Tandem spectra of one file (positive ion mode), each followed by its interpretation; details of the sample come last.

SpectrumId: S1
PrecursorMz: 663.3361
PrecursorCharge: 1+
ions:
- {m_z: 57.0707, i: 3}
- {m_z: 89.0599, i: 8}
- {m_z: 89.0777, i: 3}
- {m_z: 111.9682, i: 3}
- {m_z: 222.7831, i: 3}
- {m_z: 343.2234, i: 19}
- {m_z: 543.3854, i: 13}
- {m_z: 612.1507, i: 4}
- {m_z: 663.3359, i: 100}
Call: No confident match or formula. Observed at 6.6 min.

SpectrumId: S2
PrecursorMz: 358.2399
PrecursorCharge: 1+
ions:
- {m_z: 56.0500, i: 17, annotation: "C3H6N+"}
- {m_z: 61.0111, i: 4, annotation: "C2H5S+"}
- {m_z: 69.0703, i: 4, annotation: "C5H9+"}
- {m_z: 86.0966, i: 10, annotation: "C5H12N+"}
- {m_z: 95.0856, i: 4, annotation: "C7H11+"}
- {m_z: 102.0548, i: 5, annotation: "C4H8NO2+"}
- {m_z: 104.0529, i: 76, annotation: "C4H10NS+"}
- {m_z: 120.0808, i: 6, annotation: "C8H10N+"}
- {m_z: 121.1011, i: 4, annotation: "C9H13+"}
- {m_z: 132.1022, i: 5, annotation: "C6H14NO2+"}
- {m_z: 133.0319, i: 38, annotation: "C5H9O2S+"}
- {m_z: 150.0585, i: 100, annotation: "C5H12NO2S+"}
- {m_z: 310.2379, i: 16, annotation: "C18H32NO3+ (loss of CH4S)"}
- {m_z: 358.2366, i: 21}
Call: [M+H]+ of FA 14:1 amide of methionine, C19H35NO3S; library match, given at the level the spectrum supports. Double-bond position and branching are not determined. Observed at 6.7 min.

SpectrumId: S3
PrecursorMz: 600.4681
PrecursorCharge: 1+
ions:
- {m_z: 57.0704, i: 20, annotation: "C4H9+"}
- {m_z: 71.0859, i: 22, annotation: "C5H11+"}
- {m_z: 73.0651, i: 7, annotation: "C4H9O+"}
- {m_z: 85.1013, i: 16, annotation: "C6H13+"}
- {m_z: 87.0441, i: 6, annotation: "C4H7O2+"}
- {m_z: 89.0598, i: 100, annotation: "C4H9O2+"}
- {m_z: 97.1013, i: 3, annotation: "C7H13+"}
- {m_z: 107.0704, i: 3, annotation: "C4H11O3+"}
- {m_z: 111.1170, i: 3, annotation: "C8H15+"}
- {m_z: 117.0910, i: 7, annotation: "C6H13O2+"}
- {m_z: 133.0860, i: 48, annotation: "C6H13O3+"}
- {m_z: 177.1124, i: 15, annotation: "C8H17O4+"}
- {m_z: 257.2469, i: 7, annotation: "C16H33O2+"}
- {m_z: 301.2748, i: 3, annotation: "C18H37O3+"}
Call: [M+NH4]+, C30H62O10, CCCCCCCCCCCCOCCOCCOCCOCCOCCOCCOCCOCCOCCO, Polidocanol [level 2] The spectrum does not place double bonds or branches. Observed at 6.7 min.

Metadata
Species named by the depositors: Bacteria
Mass spectrometer: Q Exactive
This injection: strain: JB182
Data set: Cheese culture extracts 20190516
Keywords: cheese, bacteria, siderophore
